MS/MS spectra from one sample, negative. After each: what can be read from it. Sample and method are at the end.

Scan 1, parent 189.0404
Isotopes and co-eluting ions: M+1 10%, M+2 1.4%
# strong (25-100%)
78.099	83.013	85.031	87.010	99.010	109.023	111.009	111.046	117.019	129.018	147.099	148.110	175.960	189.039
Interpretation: Ion formula C7H9O6-; adduct and structure open. Confidence 0.94. Eluted at 1.2 min. Collision energy 15.
Peaks:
- 83.013 C4H3O2-
- 85.031 C4H5O2-
- 87.010 C3H3O3-
- 99.010 C4H3O3- (C3H6O3 lost)
- 111.009 C5H3O3- (C2H6O3 lost)
- 111.046 C6H7O2- (CH2O4 lost)
- 117.019 C4H5O4- (C3H4O2 lost)
- 129.018 C5H5O4- (C2H4O2 lost)
- 189.039 C7H9O6- precursor

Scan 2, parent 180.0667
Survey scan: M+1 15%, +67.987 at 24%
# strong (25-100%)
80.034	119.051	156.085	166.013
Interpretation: Ion formula C9H10NO3-; adduct and structure open. Possibly formed in the source. Confidence 0.95. Eluted at 1.3 min. Collision energy 15.
Peaks:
- 80.034 CH6NO3-
- 119.051 C8H7O- (CH3NO2 lost)

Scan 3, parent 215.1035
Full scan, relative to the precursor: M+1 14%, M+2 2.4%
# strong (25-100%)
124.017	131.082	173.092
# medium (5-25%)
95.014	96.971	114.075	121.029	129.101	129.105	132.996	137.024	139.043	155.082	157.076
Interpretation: Ion formula C9H15N2O4-; adduct and structure open. Likely class: Carboxylic acids and derivatives. Confidence 0.95. Eluted at 1.6 min. Collision energy 15.
Peaks:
- 95.014 C5H3O2-
- 121.029 C7H5O2- (C2H10N2O2 lost)
- 131.082 C5H11N2O2- (C4H4O2 lost)
- 137.024 C7H5O3- (C2H10N2O lost)
- 155.082 C7H11N2O2- (C2H4O2 lost)
- 173.092 C7H13N2O3- (C2H2O lost)

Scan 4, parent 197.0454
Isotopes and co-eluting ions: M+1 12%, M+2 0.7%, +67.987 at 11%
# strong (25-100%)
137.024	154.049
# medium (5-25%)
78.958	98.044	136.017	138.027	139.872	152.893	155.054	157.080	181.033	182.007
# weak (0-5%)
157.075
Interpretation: Ion formula C9H9O5-; adduct and structure open. Confidence 1.00. Eluted at 1.7 min. Collision energy 15.
Peaks:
- 137.024 C7H5O3- (C2H4O2 lost)

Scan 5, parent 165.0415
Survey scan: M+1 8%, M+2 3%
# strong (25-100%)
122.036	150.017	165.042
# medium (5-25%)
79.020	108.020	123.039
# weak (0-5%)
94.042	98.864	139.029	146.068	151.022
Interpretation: Ion formula C6H5N4O2-; adduct and structure open. Confidence 0.98. Eluted at 1.8 min. Collision energy 15.
Peaks:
- 94.042 C4H4N3- (C2HNO2 lost)
- 108.020 C4H2N3O- (C2H3NO lost)
- 122.036 C5H4N3O- (HNCO lost)
- 165.042 C6H5N4O2- precursor

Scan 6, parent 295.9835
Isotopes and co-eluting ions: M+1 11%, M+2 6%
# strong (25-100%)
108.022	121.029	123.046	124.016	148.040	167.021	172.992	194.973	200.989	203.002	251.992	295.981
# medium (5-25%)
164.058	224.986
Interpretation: Likely formula C9H9NO7S ([M+Na-2H]-, ion C9H7NNaO7S-). This ion alone may not settle the call. Confidence 0.91. Eluted at 1.8 min. Collision energy 15.
Peaks:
- 121.029 C7H5O2-
- 123.046 C7H7O2-
- 148.040 C8H6NO2-
- 172.992 C6H5O4S-
- 194.973 C6H4NaO4S-
- 203.002 C7H7O5S- (C2NNaO2 lost)

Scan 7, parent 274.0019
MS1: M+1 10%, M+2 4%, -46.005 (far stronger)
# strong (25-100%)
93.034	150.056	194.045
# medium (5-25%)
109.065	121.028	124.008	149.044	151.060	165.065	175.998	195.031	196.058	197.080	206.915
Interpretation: Ion formula C9H8NO7S-; adduct and structure open. Confidence 0.98. Eluted at 1.9 min. Collision energy 15.
Peaks:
- 93.034 C6H5O-
- 150.056 C8H8NO2-
- 194.045 C9H8NO4- (SO3 lost)
- 195.031 C9H7O5- (HNO2S lost)

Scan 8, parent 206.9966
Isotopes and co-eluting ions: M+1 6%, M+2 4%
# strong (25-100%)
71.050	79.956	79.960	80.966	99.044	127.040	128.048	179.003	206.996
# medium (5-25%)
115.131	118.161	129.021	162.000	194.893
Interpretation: Ion formula C6H7O6S-; adduct and structure open. Confidence 0.94. Eluted at 1.9 min. Collision energy 15.
Peaks:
- 71.050 C4H7O-
- 80.966 HO3S-
- 99.044 C5H7O2-
- 127.040 C6H7O3- (SO3 lost)
- 179.003 C5H7O5S- (CO lost)
- 206.996 C6H7O6S- precursor
Possible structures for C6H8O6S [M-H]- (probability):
- 8% furaneol sulfate, CC1=C(OS(=O)(=O)O)C(=O)C(C)O1
- 6% 4.5-Dimethyl-3-hydroxy-2,5-dihydrofuran-2-one sulfate, CC1=C(OS(=O)(=O)O)C(=O)OC1C
- 86% something else

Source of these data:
MS platform: Waters SYNAPT G2-S
